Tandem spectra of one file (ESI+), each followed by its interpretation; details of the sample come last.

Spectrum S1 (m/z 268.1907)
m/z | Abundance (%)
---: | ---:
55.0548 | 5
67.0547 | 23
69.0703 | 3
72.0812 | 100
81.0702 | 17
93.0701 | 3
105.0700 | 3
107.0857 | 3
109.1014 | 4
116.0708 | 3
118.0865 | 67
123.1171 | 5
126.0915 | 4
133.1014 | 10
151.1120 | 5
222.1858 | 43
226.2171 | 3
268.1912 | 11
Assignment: C15H26NO3+; most likely C15H25NO3 as [M+H]+. No structure assigned. Observed at 317 s.
Peaks:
  268.1912: C15H26NO3+ (precursor)
  222.1858: C14H24NO+ (loss of CH2O2)
  151.1120: C10H15O+
  133.1014: C10H13+
  123.1171: C9H15+
  118.0865: C5H12NO2+
  81.0702: C6H9+
  72.0812: C4H10N+
  67.0547: C5H7+
  55.0548: C4H7+

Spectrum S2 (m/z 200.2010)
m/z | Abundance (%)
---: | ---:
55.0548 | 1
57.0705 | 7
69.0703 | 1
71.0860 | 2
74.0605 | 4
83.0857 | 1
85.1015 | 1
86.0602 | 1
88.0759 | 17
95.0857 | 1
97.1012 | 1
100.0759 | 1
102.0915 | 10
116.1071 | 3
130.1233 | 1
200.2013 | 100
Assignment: C12H26NO+; most likely C12H25NO as [M+H]+. No structure assigned. Observed at 317 s.
Peaks:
  200.2013: C12H26NO+ (precursor)
  130.1233: C7H16NO+ (loss of C5H10)
  116.1071: C6H14NO+ (loss of C6H12)
  102.0915: C5H12NO+ (loss of C7H14)
  100.0759: C5H10NO+
  95.0857: C7H11+
  88.0759: C4H10NO+
  86.0602: C4H8NO+
  85.1015: C6H13+
  83.0857: C6H11+
  74.0605: C3H8NO+
  71.0860: C5H11+
  69.0703: C5H9+
  57.0705: C4H9+
Candidates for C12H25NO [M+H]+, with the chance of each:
  Dodecanamide, CCCCCCCCCCCC(N)=O, p=0.60
  other, p=0.40

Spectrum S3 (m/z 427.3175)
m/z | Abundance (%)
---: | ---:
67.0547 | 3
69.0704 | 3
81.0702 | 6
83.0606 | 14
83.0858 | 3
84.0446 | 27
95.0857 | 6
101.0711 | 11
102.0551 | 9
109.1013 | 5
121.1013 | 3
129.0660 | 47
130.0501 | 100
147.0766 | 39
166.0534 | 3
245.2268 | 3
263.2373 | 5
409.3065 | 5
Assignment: C23H43N2O5+; most likely C23H42N2O5 as [M+H]+. No structure assigned. Observed at 318 s.
Peaks:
  409.3065: C23H41N2O4+ (loss of H2O)
  263.2373: C18H31O+
  147.0766: C5H11N2O3+
  130.0501: C5H8NO3+
  129.0660: C5H9N2O2+
  109.1013: C8H13+
  102.0551: C4H8NO2+
  101.0711: C4H9N2O+
  95.0857: C7H11+
  84.0446: C4H6NO+
  83.0606: C4H7N2+
  81.0702: C6H9+

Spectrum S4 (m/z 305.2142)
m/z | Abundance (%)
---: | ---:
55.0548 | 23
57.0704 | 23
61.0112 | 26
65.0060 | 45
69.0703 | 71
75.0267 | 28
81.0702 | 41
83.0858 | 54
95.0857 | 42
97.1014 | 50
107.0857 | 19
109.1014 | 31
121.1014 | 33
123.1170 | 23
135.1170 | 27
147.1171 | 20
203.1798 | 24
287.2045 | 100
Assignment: C16H33O3S+; most likely C16H32O3S as [M+H]+. No structure assigned. Observed at 319 s.
Peaks:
  287.2045: C16H31O2S+ (loss of H2O)
  203.1798: C15H23+
  147.1171: C11H15+
  135.1170: C10H15+
  123.1170: C9H15+
  121.1014: C9H13+
  109.1014: C8H13+
  107.0857: C8H11+
  97.1014: C7H13+
  95.0857: C7H11+
  83.0858: C6H11+
  81.0702: C6H9+
  75.0267: C3H7S+
  69.0703: C5H9+
  65.0060: CH5OS+
  61.0112: C2H5S+
  57.0704: C4H9+
  55.0548: C4H7+

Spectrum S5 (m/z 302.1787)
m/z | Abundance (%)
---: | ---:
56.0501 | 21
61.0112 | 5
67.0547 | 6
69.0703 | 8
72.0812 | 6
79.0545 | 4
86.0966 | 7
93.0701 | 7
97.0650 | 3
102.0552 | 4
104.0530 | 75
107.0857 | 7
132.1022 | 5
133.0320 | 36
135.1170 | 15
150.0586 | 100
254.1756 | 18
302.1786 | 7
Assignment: C15H28NO3S+; most likely C15H27NO3S as [M+H]+. No structure assigned. Likely class: Carboxylic acids and derivatives. Observed at 319 s.
Peaks:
  302.1786: C15H28NO3S+ (precursor)
  254.1756: C14H24NO3+ (loss of CH4S)
  150.0586: C5H12NO2S+
  135.1170: C10H15+
  133.0320: C5H9O2S+
  132.1022: C6H14NO2+
  107.0857: C8H11+
  104.0530: C4H10NS+
  102.0552: C4H8NO2+
  93.0701: C7H9+
  86.0966: C5H12N+
  79.0545: C6H7+
  72.0812: C4H10N+
  69.0703: C5H9+
  67.0547: C5H7+
  61.0112: C2H5S+
  56.0501: C3H6N+

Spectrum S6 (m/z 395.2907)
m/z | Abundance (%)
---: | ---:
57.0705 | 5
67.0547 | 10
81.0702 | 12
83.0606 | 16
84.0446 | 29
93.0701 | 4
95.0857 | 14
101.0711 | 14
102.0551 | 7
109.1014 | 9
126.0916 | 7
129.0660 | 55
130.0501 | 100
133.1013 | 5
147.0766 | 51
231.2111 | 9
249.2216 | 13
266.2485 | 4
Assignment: C22H39N2O4+; most likely C22H38N2O4 as [M+H]+. No structure assigned. Likely class: Carboxylic acids and derivatives. Observed at 320 s.
Peaks:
  266.2485: C17H32NO+
  249.2216: C17H29O+
  231.2111: C17H27+
  147.0766: C5H11N2O3+
  133.1013: C10H13+
  130.0501: C5H8NO3+
  129.0660: C5H9N2O2+
  126.0916: C7H12NO+
  109.1014: C8H13+
  102.0551: C4H8NO2+
  101.0711: C4H9N2O+
  95.0857: C7H11+
  93.0701: C7H9+
  84.0446: C4H6NO+
  83.0606: C4H7N2+
  81.0702: C6H9+
  67.0547: C5H7+
  57.0705: C4H9+

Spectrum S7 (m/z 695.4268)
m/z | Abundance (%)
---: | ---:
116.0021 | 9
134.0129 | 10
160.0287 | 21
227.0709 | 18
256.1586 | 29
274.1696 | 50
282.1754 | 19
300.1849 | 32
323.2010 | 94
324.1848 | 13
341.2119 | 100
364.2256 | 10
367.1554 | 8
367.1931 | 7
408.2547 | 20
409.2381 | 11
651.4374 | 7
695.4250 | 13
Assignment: Unknown. Observed at 320 s.

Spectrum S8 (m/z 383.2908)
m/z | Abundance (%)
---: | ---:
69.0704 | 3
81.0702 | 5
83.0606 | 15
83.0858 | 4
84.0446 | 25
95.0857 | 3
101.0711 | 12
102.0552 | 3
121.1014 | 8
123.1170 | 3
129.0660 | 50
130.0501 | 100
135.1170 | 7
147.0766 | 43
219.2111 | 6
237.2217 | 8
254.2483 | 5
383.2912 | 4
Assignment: [M+H]+ of FA 16:1 amide of glutamine, C21H38N2O4. Observed at 321 s.
Peaks:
  383.2912: C21H39N2O4+ (precursor)
  254.2483: C16H32NO+
  237.2217: C16H29O+
  219.2111: C16H27+
  147.0766: C5H11N2O3+
  135.1170: C10H15+
  130.0501: C5H8NO3+
  129.0660: C5H9N2O2+
  121.1014: C9H13+
  101.0711: C4H9N2O+
  84.0446: C4H6NO+
  83.0858: C6H11+
  83.0606: C4H7N2+
  81.0702: C6H9+

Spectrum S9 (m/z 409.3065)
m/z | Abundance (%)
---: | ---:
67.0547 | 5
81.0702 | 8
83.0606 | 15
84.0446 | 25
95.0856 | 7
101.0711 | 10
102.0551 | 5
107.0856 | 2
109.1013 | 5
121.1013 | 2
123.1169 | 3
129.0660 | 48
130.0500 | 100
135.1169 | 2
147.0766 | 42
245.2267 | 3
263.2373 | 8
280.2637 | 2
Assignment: C23H41N2O4+; most likely C23H40N2O4 as [M+H]+. No structure assigned. Observed at 321 s.
Peaks:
  263.2373: C18H31O+
  147.0766: C5H11N2O3+
  130.0500: C5H8NO3+
  129.0660: C5H9N2O2+
  109.1013: C8H13+
  102.0551: C4H8NO2+
  101.0711: C4H9N2O+
  95.0856: C7H11+
  84.0446: C4H6NO+
  83.0606: C4H7N2+
  81.0702: C6H9+
  67.0547: C5H7+

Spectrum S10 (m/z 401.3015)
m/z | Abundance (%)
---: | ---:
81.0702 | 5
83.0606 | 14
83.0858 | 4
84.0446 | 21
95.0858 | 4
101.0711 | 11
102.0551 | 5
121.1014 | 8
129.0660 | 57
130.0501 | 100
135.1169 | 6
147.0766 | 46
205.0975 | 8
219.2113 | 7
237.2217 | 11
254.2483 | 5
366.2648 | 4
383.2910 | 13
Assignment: C21H41N2O5+; most likely C21H40N2O5 as [M+H]+. No structure assigned. Observed at 322 s.
Peaks:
  383.2910: C21H39N2O4+ (loss of H2O)
  366.2648: C21H36NO4+ (loss of H2O + NH3)
  254.2483: C16H32NO+
  237.2217: C16H29O+
  219.2113: C16H27+
  205.0975: C11H13N2O2+
  147.0766: C5H11N2O3+
  135.1169: C10H15+
  130.0501: C5H8NO3+
  129.0660: C5H9N2O2+
  121.1014: C9H13+
  102.0551: C4H8NO2+
  101.0711: C4H9N2O+
  84.0446: C4H6NO+
  83.0606: C4H7N2+
  81.0702: C6H9+
Candidates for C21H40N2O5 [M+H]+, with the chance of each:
  CCCCCCCCC(O)CCCCCCC(=O)NC(CCC(N)=O)C(=O)O (in silico), p=0.09
  3-hydroxyhexadecanoyl glutamine, CCCCCCCCCCCCCC(O)CC(=O)NC(CCC(N)=O)C(=O)O (in silico), p=0.07
  NC(=O)CCC(NC(=O)CCCCCCCCCCCCCCCO)C(=O)O (in silico), p=0.05
  other, p=0.79

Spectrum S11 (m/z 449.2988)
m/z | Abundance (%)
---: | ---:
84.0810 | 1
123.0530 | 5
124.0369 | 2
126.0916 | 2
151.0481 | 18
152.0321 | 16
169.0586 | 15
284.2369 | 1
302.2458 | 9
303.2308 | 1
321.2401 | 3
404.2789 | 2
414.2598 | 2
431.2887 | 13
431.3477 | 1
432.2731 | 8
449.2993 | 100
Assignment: C23H42N2NaO5+; most likely C23H42N2O5 as [M+Na]+. No structure assigned. Observed at 322 s.
Peaks:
  449.2993: C23H42N2NaO5+ (precursor)
  432.2731: C23H39NNaO5+ (loss of NH3)
  431.2887: C23H40N2NaO4+ (loss of H2O)
  404.2789: C22H39NNaO4+ (loss of CH3NO)
  321.2401: C18H34NaO3+
  302.2458: C18H33NNaO+
  169.0586: C5H10N2NaO3+
  152.0321: C5H7NNaO3+
  151.0481: C5H8N2NaO2+
  126.0916: C7H12NO+
  124.0369: C4H7NNaO2+
  123.0530: C4H8N2NaO+
  84.0810: C5H10N+
Candidates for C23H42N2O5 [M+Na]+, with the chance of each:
  CCCCCCCCCC(=O)CCCCCCCC(=O)NC(CCC(N)=O)C(=O)O (in silico), p=0.04
  CCCCCCCC(=O)CCCCCCCCCC(=O)NC(CCC(N)=O)C(=O)O (in silico), p=0.03
  CCCCCCCCC(=O)CCCCCCCCC(=O)NC(CCC(N)=O)C(=O)O (in silico), p=0.03
  other, p=0.90

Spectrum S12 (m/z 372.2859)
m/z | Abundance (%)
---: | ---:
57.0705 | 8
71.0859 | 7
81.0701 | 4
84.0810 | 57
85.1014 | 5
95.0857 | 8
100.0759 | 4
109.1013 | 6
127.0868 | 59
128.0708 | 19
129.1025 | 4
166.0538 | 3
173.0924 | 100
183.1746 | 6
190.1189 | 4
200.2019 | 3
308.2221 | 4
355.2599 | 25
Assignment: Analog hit: Citrulline-C12:0 | CCCCCCCCCCCC(=O)NC(CCCNC(N)=O)C(=O)O | [M+H]+ | delta +14.0157 | +CH2. That gives C19H37N3O4 ([M+H]+). Suggests one more CH2 (methylated form or homolog). Treat the relationship as a lead only. Observed at 322 s.
Peaks:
  200.2019: C12H26NO+
  183.1746: C12H23O+
  173.0924: C7H13N2O3+
  129.1025: C6H13N2O+
  128.0708: C6H10NO2+
  127.0868: C6H11N2O+
  109.1013: C8H13+
  100.0759: C5H10NO+
  95.0857: C7H11+
  85.1014: C6H13+
  84.0810: C5H10N+
  81.0701: C6H9+
  71.0859: C5H11+
  57.0705: C4H9+

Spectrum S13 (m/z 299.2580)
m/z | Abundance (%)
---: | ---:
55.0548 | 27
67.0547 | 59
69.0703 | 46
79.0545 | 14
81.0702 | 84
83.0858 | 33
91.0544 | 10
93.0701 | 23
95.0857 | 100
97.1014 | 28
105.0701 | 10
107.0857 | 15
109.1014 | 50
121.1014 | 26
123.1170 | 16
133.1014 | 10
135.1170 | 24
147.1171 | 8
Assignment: The ion is C18H35O3+. Observed at 322 s.
Peaks:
  147.1171: C11H15+
  135.1170: C10H15+
  133.1014: C10H13+
  123.1170: C9H15+
  121.1014: C9H13+
  109.1014: C8H13+
  107.0857: C8H11+
  105.0701: C8H9+
  97.1014: C7H13+
  95.0857: C7H11+
  93.0701: C7H9+
  91.0544: C7H7+
  83.0858: C6H11+
  81.0702: C6H9+
  79.0545: C6H7+
  69.0703: C5H9+
  67.0547: C5H7+
  55.0548: C4H7+

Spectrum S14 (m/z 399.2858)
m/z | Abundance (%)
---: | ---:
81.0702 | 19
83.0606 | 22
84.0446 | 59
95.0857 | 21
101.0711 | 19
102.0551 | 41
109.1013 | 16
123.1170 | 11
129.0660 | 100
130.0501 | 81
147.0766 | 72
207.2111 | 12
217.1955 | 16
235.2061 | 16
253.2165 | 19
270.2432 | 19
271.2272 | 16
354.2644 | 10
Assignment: C21H39N2O5+; most likely C21H38N2O5 as [M+H]+. No structure assigned. Observed at 323 s.
Peaks:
  354.2644: C20H36NO4+ (loss of CH3NO)
  271.2272: C16H31O3+
  270.2432: C16H32NO2+
  253.2165: C16H29O2+
  235.2061: C16H27O+
  217.1955: C16H25+
  207.2111: C15H27+
  147.0766: C5H11N2O3+
  130.0501: C5H8NO3+
  129.0660: C5H9N2O2+
  123.1170: C9H15+
  109.1013: C8H13+
  102.0551: C4H8NO2+
  101.0711: C4H9N2O+
  95.0857: C7H11+
  84.0446: C4H6NO+
  83.0606: C4H7N2+
  81.0702: C6H9+
Candidates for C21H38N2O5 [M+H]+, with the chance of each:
  CCCCCCCC(=O)CCCCCCCC(=O)NC(CCC(N)=O)C(=O)O (in silico), p=0.04
  CCCCCCCCC(=O)CCCCCCC(=O)NC(CCC(N)=O)C(=O)O (in silico), p=0.03
  CCCCCC(=O)CCCCCCCCCC(=O)NC(CCC(N)=O)C(=O)O (in silico), p=0.03
  other, p=0.90

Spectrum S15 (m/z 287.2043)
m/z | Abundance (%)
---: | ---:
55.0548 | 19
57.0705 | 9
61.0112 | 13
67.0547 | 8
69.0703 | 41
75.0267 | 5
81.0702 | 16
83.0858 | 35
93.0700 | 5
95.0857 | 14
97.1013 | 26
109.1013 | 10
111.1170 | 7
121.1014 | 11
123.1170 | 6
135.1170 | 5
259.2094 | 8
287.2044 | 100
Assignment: Tentative composition C16H31O2S+. Another ion of the same compound would help confirm this. Observed at 324 s.
Peaks:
  287.2044: C16H31O2S+ (precursor)
  259.2094: C15H31OS+ (loss of CO)
  135.1170: C10H15+
  123.1170: C9H15+
  121.1014: C9H13+
  111.1170: C8H15+
  109.1013: C8H13+
  97.1013: C7H13+
  95.0857: C7H11+
  93.0700: C7H9+
  83.0858: C6H11+
  81.0702: C6H9+
  75.0267: C3H7S+
  69.0703: C5H9+
  67.0547: C5H7+
  61.0112: C2H5S+
  57.0705: C4H9+
  55.0548: C4H7+

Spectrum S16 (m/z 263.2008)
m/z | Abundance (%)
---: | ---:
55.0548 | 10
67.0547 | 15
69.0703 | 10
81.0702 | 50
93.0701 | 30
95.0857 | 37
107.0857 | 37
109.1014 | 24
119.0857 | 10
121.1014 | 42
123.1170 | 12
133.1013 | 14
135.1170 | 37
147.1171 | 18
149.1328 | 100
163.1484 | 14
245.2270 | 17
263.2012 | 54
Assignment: The ion is C17H27O2+. Observed at 324 s.
Peaks:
  263.2012: C17H27O2+ (precursor)
  163.1484: C12H19+
  149.1328: C11H17+
  147.1171: C11H15+
  135.1170: C10H15+
  133.1013: C10H13+
  123.1170: C9H15+
  121.1014: C9H13+
  119.0857: C9H11+
  109.1014: C8H13+
  107.0857: C8H11+
  95.0857: C7H11+
  93.0701: C7H9+
  81.0702: C6H9+
  69.0703: C5H9+
  67.0547: C5H7+
  55.0548: C4H7+

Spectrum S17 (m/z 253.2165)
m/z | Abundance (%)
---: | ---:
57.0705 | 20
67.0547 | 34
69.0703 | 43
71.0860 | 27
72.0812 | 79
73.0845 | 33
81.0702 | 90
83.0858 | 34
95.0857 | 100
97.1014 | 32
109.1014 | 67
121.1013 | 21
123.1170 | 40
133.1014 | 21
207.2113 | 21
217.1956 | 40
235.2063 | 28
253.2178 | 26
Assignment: The ion is C16H29O2+. Observed at 324 s.
Peaks:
  253.2178: C16H29O2+ (precursor)
  235.2063: C16H27O+ (loss of H2O)
  217.1956: C16H25+ (loss of 2 H2O)
  207.2113: C15H27+ (loss of CH2O2)
  133.1014: C10H13+
  123.1170: C9H15+
  121.1013: C9H13+
  109.1014: C8H13+
  97.1014: C7H13+
  95.0857: C7H11+
  83.0858: C6H11+
  81.0702: C6H9+
  71.0860: C5H11+
  69.0703: C5H9+
  67.0547: C5H7+
  57.0705: C4H9+

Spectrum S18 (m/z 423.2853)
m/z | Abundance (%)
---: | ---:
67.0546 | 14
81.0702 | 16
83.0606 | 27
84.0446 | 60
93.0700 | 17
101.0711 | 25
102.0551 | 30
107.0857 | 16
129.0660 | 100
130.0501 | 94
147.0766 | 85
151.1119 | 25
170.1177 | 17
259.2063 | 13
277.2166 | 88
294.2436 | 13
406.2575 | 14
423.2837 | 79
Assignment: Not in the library, but it fragments like FA 18:2 amide of glutamine offset by +13.9793 = +O -H2. Formula C23H38N2O5, [M+H]+. Reads as CH2 oxidized to a carbonyl. The link is tentative. Observed at 327 s.
Peaks:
  423.2837: C23H39N2O5+ (precursor)
  294.2436: C18H32NO2+
  277.2166: C18H29O2+
  259.2063: C18H27O+
  147.0766: C5H11N2O3+
  130.0501: C5H8NO3+
  129.0660: C5H9N2O2+
  107.0857: C8H11+
  102.0551: C4H8NO2+
  101.0711: C4H9N2O+
  93.0700: C7H9+
  84.0446: C4H6NO+
  83.0606: C4H7N2+
  81.0702: C6H9+
  67.0546: C5H7+

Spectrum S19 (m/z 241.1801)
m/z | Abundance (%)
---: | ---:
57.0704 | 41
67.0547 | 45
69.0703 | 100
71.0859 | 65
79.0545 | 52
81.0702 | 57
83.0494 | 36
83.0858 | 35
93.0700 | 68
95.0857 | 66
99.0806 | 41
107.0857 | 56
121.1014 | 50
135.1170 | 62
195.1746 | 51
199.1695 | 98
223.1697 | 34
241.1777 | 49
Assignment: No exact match. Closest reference: FA 18:2;O ([M+H]+ 297.2424), shifted by -56.0626 (-C4H8). Formula C14H24O3, [M+H]+. The formula is firmer than the structure. Observed at 327 s.
Peaks:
  241.1777: C14H25O3+ (precursor)
  223.1697: C14H23O2+ (loss of H2O)
  135.1170: C10H15+
  121.1014: C9H13+
  107.0857: C8H11+
  99.0806: C6H11O+
  95.0857: C7H11+
  93.0700: C7H9+
  83.0858: C6H11+
  83.0494: C5H7O+
  81.0702: C6H9+
  79.0545: C6H7+
  71.0859: C5H11+
  69.0703: C5H9+
  67.0547: C5H7+
  57.0704: C4H9+

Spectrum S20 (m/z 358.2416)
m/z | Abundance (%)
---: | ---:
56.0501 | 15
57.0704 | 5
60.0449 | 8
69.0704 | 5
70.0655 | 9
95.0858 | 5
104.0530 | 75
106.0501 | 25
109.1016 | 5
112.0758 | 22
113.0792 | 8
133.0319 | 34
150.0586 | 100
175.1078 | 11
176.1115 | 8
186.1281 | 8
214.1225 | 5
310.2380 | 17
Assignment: Tentative: FA 14:1 amide of methionine (C19H35NO3S, [M+H]+). Observed at 327 s.
Peaks:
  310.2380: C18H32NO3+ (loss of CH4S)
  150.0586: C5H12NO2S+
  133.0319: C5H9O2S+
  109.1016: C8H13+
  106.0501: C3H8NO3+
  104.0530: C4H10NS+
  95.0858: C7H11+
  69.0704: C5H9+
  57.0704: C4H9+
  56.0501: C3H6N+

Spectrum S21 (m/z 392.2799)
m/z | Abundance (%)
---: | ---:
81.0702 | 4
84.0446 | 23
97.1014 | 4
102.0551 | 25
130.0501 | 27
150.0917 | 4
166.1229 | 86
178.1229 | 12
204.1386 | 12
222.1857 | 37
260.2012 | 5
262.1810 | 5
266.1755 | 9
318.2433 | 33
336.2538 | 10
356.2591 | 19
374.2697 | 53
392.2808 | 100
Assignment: The ion is C23H38NO4+. Observed at 329 s.
Peaks:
  392.2808: C23H38NO4+ (precursor)
  374.2697: C23H36NO3+ (loss of H2O)
  356.2591: C23H34NO2+ (loss of 2 H2O)
  336.2538: C20H34NO3+ (loss of C3H4O)
  318.2433: C20H32NO2+ (loss of C3H6O2)
  266.1755: C15H24NO3+
  262.1810: C16H24NO2+
  260.2012: C17H26NO+
  222.1857: C14H24NO+
  204.1386: C13H18NO+
  178.1229: C11H16NO+
  166.1229: C10H16NO+
  150.0917: C9H12NO+
  130.0501: C5H8NO3+
  102.0551: C4H8NO2+
  97.1014: C7H13+
  84.0446: C4H6NO+
  81.0702: C6H9+

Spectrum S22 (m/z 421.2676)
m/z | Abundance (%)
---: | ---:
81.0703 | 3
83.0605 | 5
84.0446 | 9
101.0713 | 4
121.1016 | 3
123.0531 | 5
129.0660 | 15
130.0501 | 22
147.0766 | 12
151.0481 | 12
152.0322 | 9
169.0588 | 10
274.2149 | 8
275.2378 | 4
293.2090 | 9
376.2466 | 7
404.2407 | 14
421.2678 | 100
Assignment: C21H38N2NaO5+; most likely C21H38N2O5 as [M+Na]+. No structure assigned. Observed at 330 s.
Peaks:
  421.2678: C21H38N2NaO5+ (precursor)
  404.2407: C21H35NNaO5+ (loss of NH3)
  376.2466: C20H35NNaO4+ (loss of CH3NO)
  293.2090: C16H30NaO3+
  275.2378: C19H31O+
  274.2149: C16H29NNaO+
  169.0588: C5H10N2NaO3+
  152.0322: C5H7NNaO3+
  151.0481: C5H8N2NaO2+
  147.0766: C5H11N2O3+
  130.0501: C5H8NO3+
  129.0660: C5H9N2O2+
  123.0531: C4H8N2NaO+
  121.1016: C9H13+
  101.0713: C4H9N2O+
  84.0446: C4H6NO+
  83.0605: C4H7N2+
  81.0703: C6H9+

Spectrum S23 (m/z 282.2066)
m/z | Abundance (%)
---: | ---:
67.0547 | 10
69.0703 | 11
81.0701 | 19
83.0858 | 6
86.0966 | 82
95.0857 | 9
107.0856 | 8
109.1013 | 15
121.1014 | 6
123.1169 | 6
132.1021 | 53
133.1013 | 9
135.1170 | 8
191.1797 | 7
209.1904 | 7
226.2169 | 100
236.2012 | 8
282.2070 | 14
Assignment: C16H28NO3+; most likely C16H27NO3 as [M+H]+. No structure assigned. Observed at 331 s.
Peaks:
  282.2070: C16H28NO3+ (precursor)
  236.2012: C15H26NO+ (loss of CH2O2)
  226.2169: C14H28NO+ (loss of C2O2)
  209.1904: C14H25O+ (loss of C2H3NO2)
  191.1797: C14H23+ (loss of C2H5NO3)
  135.1170: C10H15+
  133.1013: C10H13+
  132.1021: C6H14NO2+
  123.1169: C9H15+
  121.1014: C9H13+
  109.1013: C8H13+
  107.0856: C8H11+
  95.0857: C7H11+
  86.0966: C5H12N+
  83.0858: C6H11+
  81.0701: C6H9+
  69.0703: C5H9+
  67.0547: C5H7+

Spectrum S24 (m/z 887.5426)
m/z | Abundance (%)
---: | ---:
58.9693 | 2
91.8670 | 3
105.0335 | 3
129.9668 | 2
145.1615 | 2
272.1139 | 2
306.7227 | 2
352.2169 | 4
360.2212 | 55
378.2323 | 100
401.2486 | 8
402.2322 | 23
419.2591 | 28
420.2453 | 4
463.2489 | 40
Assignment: Unknown. Observed at 331 s.

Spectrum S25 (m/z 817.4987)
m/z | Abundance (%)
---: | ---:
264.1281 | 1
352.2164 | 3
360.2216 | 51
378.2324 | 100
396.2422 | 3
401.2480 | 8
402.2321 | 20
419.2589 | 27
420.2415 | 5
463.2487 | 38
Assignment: No confident match or formula. Observed at 333 s.

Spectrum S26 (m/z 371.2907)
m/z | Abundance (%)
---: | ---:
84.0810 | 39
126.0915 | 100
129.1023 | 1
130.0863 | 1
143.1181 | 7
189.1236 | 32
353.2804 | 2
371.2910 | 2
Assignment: C20H39N2O4+; most likely C20H38N2O4 as [M+H]+. No structure assigned. Likely class: Carboxylic acids and derivatives. Observed at 333 s.
Peaks:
  371.2910: C20H39N2O4+ (precursor)
  189.1236: C8H17N2O3+
  143.1181: C7H15N2O+
  126.0915: C7H12NO+
  84.0810: C5H10N+
Candidates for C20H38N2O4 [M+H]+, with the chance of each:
  2-acetamido-6-(dodecanoylamino)hexanoic acid, CCCCCCCCCCCC(=O)NCCCCC(NC(C)=O)C(=O)O, p=0.35
  CCCCCCCCCCCC(=O)NC(CCCCNC(C)=O)C(=O)O (in silico), p=0.15
  other, p=0.50

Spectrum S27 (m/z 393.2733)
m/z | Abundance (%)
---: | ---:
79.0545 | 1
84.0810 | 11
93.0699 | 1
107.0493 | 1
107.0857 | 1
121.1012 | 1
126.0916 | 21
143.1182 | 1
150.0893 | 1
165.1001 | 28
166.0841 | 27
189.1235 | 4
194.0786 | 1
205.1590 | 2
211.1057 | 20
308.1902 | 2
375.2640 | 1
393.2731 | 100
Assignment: C20H38N2NaO4+; most likely C20H38N2O4 as [M+Na]+. No structure assigned. Observed at 333 s.
Peaks:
  393.2731: C20H38N2NaO4+ (precursor)
  211.1057: C8H16N2NaO3+
  205.1590: C14H21O+
  189.1235: C8H17N2O3+
  166.0841: C7H13NNaO2+
  165.1001: C7H14N2NaO+
  150.0893: C7H13NNaO+
  143.1182: C7H15N2O+
  126.0916: C7H12NO+
  84.0810: C5H10N+
Candidates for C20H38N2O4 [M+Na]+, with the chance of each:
  CCCCCCCCCCCC(=O)NC(CCCCNC(C)=O)C(=O)O (in silico), p=0.21
  other, p=0.79

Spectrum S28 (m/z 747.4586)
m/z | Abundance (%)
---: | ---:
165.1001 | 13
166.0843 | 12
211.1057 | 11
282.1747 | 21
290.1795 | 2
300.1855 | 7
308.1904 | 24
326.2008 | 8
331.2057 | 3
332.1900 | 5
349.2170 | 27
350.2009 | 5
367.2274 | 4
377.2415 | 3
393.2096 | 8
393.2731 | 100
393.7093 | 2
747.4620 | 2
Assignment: No annotation. Observed at 334 s.

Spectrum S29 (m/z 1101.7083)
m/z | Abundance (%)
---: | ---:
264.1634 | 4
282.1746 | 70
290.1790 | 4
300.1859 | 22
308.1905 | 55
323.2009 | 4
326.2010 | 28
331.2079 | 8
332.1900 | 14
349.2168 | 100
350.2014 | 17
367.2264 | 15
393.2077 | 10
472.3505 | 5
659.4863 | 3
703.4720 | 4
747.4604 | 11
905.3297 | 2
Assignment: No annotation. Observed at 334 s.

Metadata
Organism listed for the study: Bacteria
Acquired on: Q Exactive
Study design: Cheese-associated bacterial cultures were grown under different levels of iron limitation, with and without added iron, and extracted with methanol to look for siderophores. Cultures of two isolates and a CCA medium series are compared across dilution levels of the medium.
Strain: JB182
Title: Cheese culture extracts 20190516
Keywords: cheese, bacteria, siderophore
